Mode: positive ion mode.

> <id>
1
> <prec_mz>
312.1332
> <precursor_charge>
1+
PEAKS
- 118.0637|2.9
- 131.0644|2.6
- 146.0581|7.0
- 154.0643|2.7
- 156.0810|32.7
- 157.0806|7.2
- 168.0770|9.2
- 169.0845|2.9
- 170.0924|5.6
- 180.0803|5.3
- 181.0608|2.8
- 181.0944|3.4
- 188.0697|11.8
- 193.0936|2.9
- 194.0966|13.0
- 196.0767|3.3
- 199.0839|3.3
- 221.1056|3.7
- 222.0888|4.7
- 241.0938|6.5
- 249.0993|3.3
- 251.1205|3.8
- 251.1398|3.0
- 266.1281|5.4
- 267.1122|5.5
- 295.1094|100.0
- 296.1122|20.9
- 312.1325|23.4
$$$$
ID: The ion is C17H18N3O3+. tR 10.1 min.
Peak assignments: m/z 156.0810 C11H10N+; m/z 168.0770 C7H10N3O2+; m/z 170.0924 C7H12N3O2+; m/z 180.0803 C13H10N+; m/z 188.0697 C11H10NO2+; m/z 194.0966 C14H12N+; m/z 266.1281 C16H16N3O+; m/z 267.1122 C16H15N2O2+; m/z 295.1094 C17H15N2O3+; m/z 312.1325 C17H18N3O3+ (precursor)

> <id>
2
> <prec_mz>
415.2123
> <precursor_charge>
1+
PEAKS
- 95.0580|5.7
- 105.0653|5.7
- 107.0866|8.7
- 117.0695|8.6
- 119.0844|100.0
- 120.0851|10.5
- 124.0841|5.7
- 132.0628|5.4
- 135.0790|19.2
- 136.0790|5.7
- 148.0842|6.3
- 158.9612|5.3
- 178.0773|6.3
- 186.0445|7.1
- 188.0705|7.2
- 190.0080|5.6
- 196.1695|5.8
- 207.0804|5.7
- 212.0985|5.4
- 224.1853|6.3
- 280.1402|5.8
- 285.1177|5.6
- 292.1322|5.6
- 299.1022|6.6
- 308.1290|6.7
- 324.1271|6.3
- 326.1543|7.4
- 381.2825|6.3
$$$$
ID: The ion is C24H31O6+. tR 10.7 min.
Ranked candidates: Dimethyldibenzylidene sorbitol, Cc1ccc(C2OC3COC(c4ccc(C)c(C)c4)OC3C(C(O)CO)O2)cc1C as [M+H]+: 14%; COCC(Cc1ccc(OC)c(OC)c1)C(COC)Cc1cc(OC)c2c(c1)OCO2 as [M+H-H2O]+: 8%; not listed: 78%
Peak assignments: m/z 107.0866 C8H11+; m/z 117.0695 C9H9+; m/z 119.0844 C9H11+; m/z 135.0790 C9H11O+; m/z 207.0804 C15H11O+

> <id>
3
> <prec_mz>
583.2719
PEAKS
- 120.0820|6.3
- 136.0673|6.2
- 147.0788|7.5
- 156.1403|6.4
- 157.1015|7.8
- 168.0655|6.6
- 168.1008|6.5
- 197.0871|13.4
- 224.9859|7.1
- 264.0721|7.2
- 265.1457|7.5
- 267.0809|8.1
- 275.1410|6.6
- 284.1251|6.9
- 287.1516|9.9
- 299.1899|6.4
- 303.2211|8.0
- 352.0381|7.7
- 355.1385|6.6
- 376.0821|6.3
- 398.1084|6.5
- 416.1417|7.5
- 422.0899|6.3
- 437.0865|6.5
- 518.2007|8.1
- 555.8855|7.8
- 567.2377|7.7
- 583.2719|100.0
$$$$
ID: Unknown. tR 10.9 min.

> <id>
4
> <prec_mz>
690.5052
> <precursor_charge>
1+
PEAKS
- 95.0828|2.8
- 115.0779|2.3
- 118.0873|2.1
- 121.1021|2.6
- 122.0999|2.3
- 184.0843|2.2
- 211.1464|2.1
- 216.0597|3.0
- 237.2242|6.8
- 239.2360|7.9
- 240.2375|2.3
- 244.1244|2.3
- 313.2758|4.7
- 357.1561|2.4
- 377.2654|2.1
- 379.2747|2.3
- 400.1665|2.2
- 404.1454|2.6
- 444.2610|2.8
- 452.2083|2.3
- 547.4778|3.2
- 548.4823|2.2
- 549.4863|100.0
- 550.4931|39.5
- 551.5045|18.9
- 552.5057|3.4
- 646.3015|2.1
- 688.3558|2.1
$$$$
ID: PE 32:1, C37H72NO8P, [M+H]+; phosphatidylethanolamine by its class-specific fragments. tR 11.2 min.
Peak assignments: m/z 239.2360 C16H31O+; m/z 313.2758 C19H37O3+; m/z 549.4863 C35H65O4+; m/z 550.4931 C31H69NO4P+; m/z 551.5045 C35H67O4+

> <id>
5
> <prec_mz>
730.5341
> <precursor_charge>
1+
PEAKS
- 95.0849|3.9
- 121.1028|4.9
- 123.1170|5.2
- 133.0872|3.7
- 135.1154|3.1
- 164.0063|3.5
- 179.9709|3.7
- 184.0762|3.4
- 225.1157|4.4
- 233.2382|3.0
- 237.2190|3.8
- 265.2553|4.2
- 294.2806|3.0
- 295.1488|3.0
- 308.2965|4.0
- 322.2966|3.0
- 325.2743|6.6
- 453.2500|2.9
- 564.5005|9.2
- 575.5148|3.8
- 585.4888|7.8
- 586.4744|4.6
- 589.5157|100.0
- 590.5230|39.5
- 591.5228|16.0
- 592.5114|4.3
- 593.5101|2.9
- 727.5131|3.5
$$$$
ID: C40H77NO8P+; most likely C40H76NO8P as [M+H]+. No structure assigned. tR 11.9 min.
Peak assignments: m/z 121.1028 C9H13+; m/z 123.1170 C9H15+; m/z 265.2553 C18H33O+; m/z 308.2965 C20H38NO+; m/z 325.2743 C20H37O3+; m/z 564.5005 C35H66NO4+; m/z 585.4888 C38H65O4+; m/z 589.5157 C38H69O4+; m/z 590.5230 C34H73NO4P+

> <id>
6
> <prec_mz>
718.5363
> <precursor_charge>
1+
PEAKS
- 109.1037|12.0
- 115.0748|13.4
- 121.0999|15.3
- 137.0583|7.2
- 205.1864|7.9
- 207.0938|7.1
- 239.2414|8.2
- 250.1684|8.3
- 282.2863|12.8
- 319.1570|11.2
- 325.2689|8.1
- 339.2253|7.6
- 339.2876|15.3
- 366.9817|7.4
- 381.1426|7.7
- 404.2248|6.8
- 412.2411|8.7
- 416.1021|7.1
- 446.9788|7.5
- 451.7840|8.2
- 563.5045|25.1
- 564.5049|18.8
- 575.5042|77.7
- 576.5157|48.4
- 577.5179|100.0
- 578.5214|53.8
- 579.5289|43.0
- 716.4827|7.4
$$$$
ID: phosphatidylethanolamine; PE 34:1; C39H76NO8P; [M+H]+. tR 19.2 min.
Peak assignments: m/z 115.0748 C6H11O2+; m/z 121.0999 C9H13+; m/z 137.0583 C8H9O2+; m/z 339.2876 C21H39O3+; m/z 412.2411 C18H39NO7P+; m/z 563.5045 C36H67O4+; m/z 575.5042 C37H67O4+; m/z 577.5179 C37H69O4+; m/z 578.5214 C33H73NO4P+

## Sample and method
Study organism: Colostethus panamansis
Acquired on: maXis
Medium: R2A broth
Extract: ethyl acetate
Setting: dorsal skin
Title: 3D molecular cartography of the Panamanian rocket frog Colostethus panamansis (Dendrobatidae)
